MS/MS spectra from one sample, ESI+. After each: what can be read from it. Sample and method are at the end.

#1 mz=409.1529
	85.0650 = 290
	99.0442 = 531
	109.1013 = 220
	123.0805 = 324
	125.0965 = 260
	127.1119 = 215
	133.1015 = 218
	149.0155 = 271 (C9H6Cl+)
	165.0108 = 567 (C9H6ClO+)
	170.0602 = 1677 (C11H8NO+)
	178.0419 = 268 (C10H9ClN+)
	202.0864 = 548 (C12H12NO2+)
	206.0369 = 4609 (C11H9ClNO+)
	208.0608 = 710 (C10H10NO4+)
	213.0785 = 324 (C10H14ClN2O+)
	220.0526 = 2448 (C12H11ClNO+)
	238.0632 = 10000 (C12H13ClNO2+)
	248.0477 = 1082 (C13H11ClNO2+)
	294.0891 = 4485 (C15H17ClNO3+)
	334.0846 = 309 (C17H17ClNO4+ loss of C3H9NO)
	360.1003 = 235 (C19H19ClNO4+ loss of CH7NO)
	377.1250 = 673
amlodipine, C20H25ClN2O5, [M+H]+, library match (level 2). SMILES CCOC(=O)C1=C(COCCN)NC(C)=C(C(=O)OC)C1c1ccccc1Cl. Compound class: Organoheterocyclic compounds > Pyridines and derivatives. Elutes at 228 s.

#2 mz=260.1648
	56.0500 = 806 (C3H6N+)
	58.0656 = 929 (C3H8N+)
	72.0811 = 1307 (C4H10N+)
	74.0604 = 1342 (C3H8NO+)
	86.0966 = 396 (C5H12N+)
	98.0966 = 1427 (C6H12N+)
	100.1122 = 79
	116.1071 = 3389 (C6H14NO+)
	129.0699 = 112
	141.0703 = 141 (C11H9+)
	145.0651 = 99
	155.0857 = 525 (C12H11+)
	157.0650 = 959 (C11H9O+)
	165.0700 = 187 (C13H9+ loss of C3H13NO2)
	183.0807 = 2052 (C13H11O+ loss of C3H11NO)
	218.1179 = 355 (C13H16NO2+ loss of C3H6)
	260.1649 = 10000 (C16H22NO2+ (precursor))
Likely formula C16H21NO2 ([M+H]+, ion C16H22NO2+). Class: Naphthalenes. Elutes at 196 s.

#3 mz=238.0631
	74.0604 = 281
	137.0154 = 785 (C8H6Cl+)
	142.0653 = 1816 (C10H8N+ loss of C2H5ClO2)
	143.0730 = 770
	160.0764 = 285
	163.0310 = 309
	165.0104 = 2959 (C9H6ClO+ loss of C3H7NO)
	170.0602 = 7090 (C11H8NO+ loss of CH5ClO)
	178.0419 = 1823 (C10H9ClN+ loss of C2H4O2)
	202.0864 = 920 (C12H12NO2+ loss of HCl)
	206.0370 = 10000 (C11H9ClNO+ loss of CH4O)
	238.0632 = 4236 (C12H13ClNO2+ (precursor))
Likely formula C12H12ClNO2 ([M+H]+, ion C12H13ClNO2+). Elutes at 228 s.

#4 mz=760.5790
	57.0705 = 2705 (C4H9+)
	69.0704 = 593 (C5H9+)
	71.0860 = 3188 (C5H11+)
	73.0651 = 820 (C4H9O+)
	85.1015 = 1564 (C6H13+)
	87.0443 = 917 (C4H7O2+)
	89.0599 = 10000 (C4H9O2+)
	116.0605 = 573
	133.0859 = 4614 (C6H13O3+)
	549.2977 = 585
Likely formula C38H78O13 ([M+NH4]+, ion C38H82NO13+). Class: Organooxygen compounds. Elutes at 380 s.
Chance of each structure for C38H78O13 [M+NH4]+: 0.46 CCCCCCCCCCCCCCOCCOCCOCCOCCOCCOCCOCCOCCOCCOCCOCCOCCO; 0.04 CCCCCCCCCCCCOCCOCCOCCOCCOCCOCCOCCOCCOCCOCCOCCOCCOCC; 0.50 none of these

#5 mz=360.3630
	58.0656 = 697 (C3H8N+)
	78.0735 = 500
	91.8935 = 638
	119.0856 = 10000 (C9H11+)
	163.0754 = 1340
	195.9341 = 477
	224.9539 = 500
	240.2682 = 2323 (C16H34N+)
	322.1826 = 506
	360.3635 = 4592 (C25H46N+ (precursor))
Likely formula C25H46N ([M]+, ion C25H46N+). Elutes at 375 s.
Chance of each structure for C25H46N [M]+: 0.47 (4-ethylphenyl)methyl-dimethyl-tetradecylazanium, CCCCCCCCCCCCCC[N+](C)(C)Cc1ccc(CC)cc1; 0.53 none of these

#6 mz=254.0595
	68.0499 = 386
	92.0496 = 2278 (C6H6N+)
	93.0574 = 1609 (C6H7N+•)
	94.0653 = 309
	99.0554 = 1736 (C4H7N2O+)
	107.0604 = 325
	108.0445 = 4719 (C6H6NO+)
	110.0603 = 369
	146.0716 = 540 (C8H8N3+)
	147.0793 = 1730 (C8H9N3+•)
	148.0871 = 409 (C8H10N3+)
	156.0115 = 10000 (C6H6NO2S+ loss of C4H6N2O)
	160.0872 = 1333 (C9H10N3+ loss of CH2O3S)
	188.0820 = 1389 (C10H10N3O+ loss of H2O2S)
	190.0979 = 342
	194.0385 = 348
	254.0597 = 5210 (C10H12N3O3S+ (precursor))
Likely formula C10H11N3O3S ([M+H]+, ion C10H12N3O3S+). Class: Benzene and substituted derivatives. Elutes at 173 s.

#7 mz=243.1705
	56.0501 = 1520 (C3H6N+)
	59.0497 = 866 (C3H7O+)
	67.0547 = 784 (C5H7+)
	69.0702 = 948 (C5H9+)
	81.0702 = 529 (C6H9+)
	83.0858 = 505 (C6H11+)
	91.0545 = 555 (C7H7+)
	93.0700 = 477 (C7H9+)
	95.0855 = 692 (C7H11+)
	99.0078 = 401 (C4H3O3+)
	107.0858 = 459 (C8H11+)
	109.1013 = 2551 (C8H13+)
	111.0808 = 496 (C7H11O+)
	119.0856 = 1099 (C9H11+)
	123.0805 = 492 (C8H11O+)
	133.1013 = 920 (C10H13+)
	137.0962 = 1705 (C9H13O+)
	154.1227 = 10000 (C9H16NO+ loss of C3H7NO2)
	161.0963 = 484 (C11H13O+ loss of CH10N2O2)
	179.1069 = 423 (C11H15O2+ loss of CH8N2O)
	180.1022 = 388
	200.1646 = 9531 (C11H22NO2+ loss of HNCO)
Ion formula probably C12H23N2O3+. Elutes at 201 s.

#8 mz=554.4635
	57.0704 = 4021 (C4H9+)
	59.0620 = 468
	71.0859 = 4458 (C5H11+)
	73.0652 = 1165 (C4H9O+)
	85.1015 = 3521 (C6H13+)
	89.0599 = 10000
	94.1233 = 567
	97.1013 = 922 (C7H13+)
	99.1166 = 701 (C7H15+)
	107.0706 = 717 (C4H11O3+)
	120.0511 = 663
	131.1068 = 1426 (C7H15O2+)
	257.2481 = 1818 (C16H33O2+)
	496.7126 = 765
	548.4802 = 804
Likely formula C29H60O8 ([M+NH4]+, ion C29H64NO8+). Class: Organooxygen compounds. Elutes at 392 s.
Chance of each structure for C29H60O8 [M+NH4]+: 0.24 CCCCCCCCCCCCOCC(C)OCC(C)OCC(C)OCCOCCOCCOCCO; 0.08 CCCCCCCCCCCCCOCC(C)OCC(C)OCCOCCOCCOCCOCCO; 0.06 CCCCCCCCCCCCCCOCC(C)OCCOCCOCCOCCOCCOCCO; 0.06 CCCCCCCCCCCCCCCOCCOCCOCCOCCOCCOCCOCCO; 0.04 CCCCCCCCCCCOCC(C)OCC(C)OCC(C)OCC(C)OCCOCCOCCO (in silico); 0.52 none of these

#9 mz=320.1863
	51.0372 = 490
	67.0545 = 742 (C5H7+)
	81.0701 = 608 (C6H9+)
	85.0287 = 1311 (C4H5O2+)
	91.8912 = 1305
	93.0700 = 1100 (C7H9+)
	95.0857 = 3259 (C7H11+)
	99.0800 = 783 (C6H11O+)
	109.1012 = 2568 (C8H13+)
	119.0859 = 1453 (C9H11+)
	120.0811 = 4473 (C8H10N+)
	126.1004 = 648
	137.0964 = 2186 (C9H13O+)
	155.1068 = 10000 (C9H15O2+)
	166.0866 = 4192 (C9H12NO2+)
	174.0466 = 524
	274.7624 = 794
	308.7766 = 693
	309.7673 = 596
Likely formula C18H25NO4 ([M+H]+, ion C18H26NO4+). Class: Carboxylic acids and derivatives. Elutes at 254 s.

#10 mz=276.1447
	70.0289 = 698 (C3H4NO+)
	85.0398 = 558
	116.0343 = 10000 (C4H6NO3+)
	162.0401 = 4585 (C5H8NO5+)
	230.1398 = 558 (C11H20NO4+ loss of CH2O2)
	241.1072 = 899 (C12H17O5+ loss of H2O + NH3)
Likely formula C12H21NO6 ([M+H]+, ion C12H22NO6+). Elutes at 79 s.

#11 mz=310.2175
	55.0550 = 273
	57.0340 = 1026 (C3H5O+)
	81.0698 = 267
	85.0650 = 322
	91.0546 = 299
	99.0439 = 588
	105.0337 = 3955 (C7H5O+)
	105.0700 = 555 (C8H9+)
	107.0856 = 360
	113.0460 = 293
	123.0804 = 381
	140.1077 = 676 (C8H14NO+)
	159.1171 = 587 (C12H15+)
	164.1154 = 280
	219.1173 = 889
	223.1115 = 906 (C16H15O+ loss of C5H13N)
	247.1481 = 610 (C19H19+ loss of C2H9NO)
	265.1591 = 10000 (C19H21O+ loss of C2H7N)
	292.1632 = 280
	292.1964 = 526
	310.2159 = 1561 (C21H28NO+ (precursor))
Composition C21H28NO+; not identified further. Elutes at 237 s.

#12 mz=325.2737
	57.0705 = 2146 (C4H9+)
	67.0549 = 3539 (C5H7+)
	69.0705 = 1921 (C5H9+)
	71.0858 = 2032 (C5H11+)
	81.0700 = 8334 (C6H9+)
	83.0860 = 2032 (C6H11+)
	85.0651 = 2072 (C5H9O+)
	93.0702 = 2433 (C7H9+)
	95.0856 = 8005 (C7H11+)
	97.1016 = 3120 (C7H13+)
	99.0810 = 1631 (C6H11O+)
	107.0859 = 4291 (C8H11+)
	109.1012 = 6531 (C8H13+)
	121.1016 = 4231 (C9H13+)
	123.1170 = 2660 (C9H15+)
	135.1174 = 3017 (C10H15+)
	279.2334 = 1781
	289.2537 = 2789 (C20H33O+ loss of 2 H2O)
	307.2630 = 10000 (C20H35O2+ loss of H2O)
	312.7896 = 1691
	312.8208 = 2349
	325.2752 = 2594 (C20H37O3+ (precursor))
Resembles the [M+H]+ spectrum of FA 20:3 (m/z 307.2632); the precursor differs by +H2O. (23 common, 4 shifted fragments) Ion formula C20H37O3+. The formula is firmer than the structure. Elutes at 315 s.

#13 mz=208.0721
	80.0498 = 1864 (C5H6N+)
	95.0604 = 1239 (C5H7N2+)
	121.0403 = 269
	123.0555 = 10000 (C6H7N2O+ loss of C3H3NO2)
	148.0757 = 224
	162.0665 = 1014 (C8H8N3O+ loss of CH2O2)
	208.0721 = 3044 (C9H10N3O3+ (precursor))
Likely formula C9H9N3O3 ([M+H]+, ion C9H10N3O3+). Elutes at 24 s.
Chance of each structure for C9H9N3O3 [M+H]+: 0.46 Isoniazid pyruvate, CC(=NNC(=O)c1ccncc1)C(=O)O; 0.03 O=C(O)CC=NNC(=O)c1ccncc1 (in silico); 0.51 none of these

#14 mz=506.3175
	54.0001 = 287
	57.0340 = 407 (C3H5O+)
	60.0842 = 292
	87.0440 = 898 (C4H7O2+)
	89.0598 = 10000 (C4H9O2+)
	101.0597 = 1072 (C5H9O2+)
	133.0861 = 6226 (C6H13O3+)
	145.0859 = 1226 (C7H13O3+)
	168.9661 = 360
	177.1125 = 1031 (C8H17O4+)
	251.8959 = 332
	312.6732 = 529
	312.7040 = 645
Likely formula C21H44O12 ([M+NH4]+, ion C21H48NO12+). Elutes at 147 s.
Chance of each structure for C21H44O12 [M+NH4]+: 0.06 OCCOCCOCCOCCOCCOCC(O)COCCOCCOCCOCCO (in silico); 0.06 OCCOCCOCCOCCOCCOCCOCC(O)COCCOCCOCCO (in silico); 0.88 none of these

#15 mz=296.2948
	57.0705 = 1890 (C4H9+)
	67.0547 = 991 (C5H7+)
	69.0703 = 662 (C5H9+)
	71.0858 = 772 (C5H11+)
	81.0698 = 444 (C6H9+)
	83.0857 = 837 (C6H11+)
	85.1016 = 567 (C6H13+)
	93.0699 = 513 (C7H9+)
	95.0856 = 1257 (C7H11+)
	97.1011 = 645 (C7H13+)
	109.1014 = 930 (C8H13+)
	127.1119 = 978 (C8H15O+)
	135.1169 = 501 (C10H15+)
	169.1220 = 559
	219.2108 = 593 (C16H27+ loss of C3H11NO)
	279.2325 = 990
	296.2953 = 10000 (C19H38NO+ (precursor))
Composition C19H38NO+; not identified further. Elutes at 316 s.

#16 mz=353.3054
	67.0548 = 754 (C5H7+)
	69.0702 = 818 (C5H9+)
	71.0862 = 364
	73.0652 = 10000 (C4H9O+)
	79.0544 = 331
	81.0702 = 1328 (C6H9+)
	83.0857 = 347
	93.0700 = 558 (C7H9+)
	95.0857 = 1331 (C7H11+)
	97.1014 = 439 (C7H13+)
	97.9188 = 397
	107.0854 = 502 (C8H11+)
	109.1018 = 929 (C8H13+)
	123.1169 = 606 (C9H15+)
	125.0962 = 784 (C8H13O+)
	131.1068 = 1661 (C7H15O2+)
	135.1169 = 618 (C10H15+)
	213.0893 = 602
	335.2955 = 954 (C22H39O2+ loss of H2O)
	337.1318 = 447
Composition C22H41O3+; not identified further. Elutes at 347 s.

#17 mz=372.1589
	148.0506 = 3074 (C7H6N3O+)
	148.0870 = 704 (C8H10N3+)
	176.0820 = 10000 (C9H10N3O+)
	372.1589 = 6831 (C19H23ClN5O+ (precursor))
[M+H]+ of C19H22ClN5O: Trazodone, O=c1n(CCCN2CCN(c3cccc(Cl)c3)CC2)nc2ccccn12. Class: Diazinanes. Elutes at 192 s.
Chance of each structure for C19H22ClN5O [M+H]+: 1.00 Trazodone, O=c1n(CCCN2CCN(c3cccc(Cl)c3)CC2)nc2ccccn12; 0.00 none of these

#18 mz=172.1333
	55.0185 = 643 (C3H3O+)
	67.0547 = 264 (C5H7+)
	70.0655 = 801
	78.1021 = 473
	93.0703 = 384 (C7H9+ loss of C2H9NO2)
	95.0855 = 925 (C7H11+ loss of C2H7NO2)
	102.0552 = 282
	108.0530 = 328
	108.0893 = 417
	109.1014 = 347 (C8H13+ loss of CH5NO2)
	119.0857 = 833 (C9H11+ loss of 2 H2O + NH3)
	126.0914 = 374
	126.0998 = 322
	130.9666 = 443
	137.0962 = 3904 (C9H13O+ loss of H2O + NH3)
	148.9769 = 383
	154.0581 = 396
	154.0854 = 306
	154.0963 = 305
	154.1228 = 10000 (C9H16NO+ loss of H2O)
	155.1074 = 309 (C9H15O2+ loss of NH3)
	172.1334 = 5166 (C9H18NO2+ (precursor))
Putatively gabapentin (C9H17NO2, [M+H]+): NCC1(CC(=O)O)CCCCC1. Elutes at 55 s.

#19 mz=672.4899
	54.0345 = 408
	57.0604 = 344
	89.0598 = 2384 (C4H9O2+)
	91.8906 = 930
	119.9812 = 522
	133.0860 = 1497 (C6H13O3+)
	255.2322 = 10000 (C16H31O2+)
	407.2316 = 583
Likely formula C33H66O12 ([M+NH4]+, ion C33H70NO12+). Elutes at 351 s.
Chance of each structure for C33H66O12 [M+NH4]+: 0.08 CCCCCCCCCCCCCC(=O)OCCOCCOCCOCCOCC(O)COCCOCCOCCOCCO (in silico); 0.04 CCCCCCCCCCCCCC(=O)OCCOCCOCCOCCOCCOCC(O)COCCOCCOCCO (in silico); 0.88 none of these

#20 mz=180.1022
	69.0338 = 357 (C4H5O+)
	73.0285 = 200 (C3H5O2+)
	78.0892 = 275
	85.0287 = 1317 (C4H5O2+ loss of C6H9N)
	85.9482 = 150
	91.0392 = 166
	91.0543 = 240 (C7H7+ loss of C3H7NO2)
	97.0286 = 301 (C5H5O2+ loss of C5H9N)
	122.0600 = 472 (C7H8NO+ loss of C3H6O)
	127.0391 = 782
	134.0967 = 864 (C9H12N+ loss of CH2O2)
	145.0497 = 328
	149.0661 = 275
	162.0916 = 3513 (C10H12NO+ loss of H2O)
	180.1020 = 10000 (C10H14NO2+ (precursor))
Likely formula C10H13NO2 ([M+H]+, ion C10H14NO2+). Elutes at 29 s.

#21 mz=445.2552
	55.0549 = 604 (C4H7+)
	83.0859 = 725 (C6H11+)
	95.0855 = 3394 (C7H11+)
	97.1014 = 2739 (C7H13+)
	99.0443 = 718 (C5H7O2+)
	107.0855 = 712 (C8H11+)
	109.0655 = 631 (C7H9O+)
	123.0804 = 2101 (C8H11O+)
	125.0967 = 1362 (C8H13O+)
	140.1071 = 10000 (C8H14NO+)
	151.1126 = 587 (C10H15O+)
	158.1189 = 670
	189.1128 = 944 (C9H17O4+)
	197.1175 = 846 (C11H17O3+)
	214.1447 = 801 (C11H20NO3+)
	227.1279 = 1375 (C12H19O4+)
	232.1561 = 967
	245.1394 = 1310 (C12H21O5+)
	367.2143 = 1110
	384.2400 = 761
	402.2487 = 4753 (C20H36NO7+ loss of HNCO)
	427.2425 = 704
Likely formula C21H36N2O8 ([M+H]+, ion C21H37N2O8+). Elutes at 206 s.

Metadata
Organism: Homo sapiens
Mass spectrometer: Q Exactive
Material: skin swab
Dataset: Pharm vs Control Skin study
Keywords: Skin, Metabolomics, Drugs
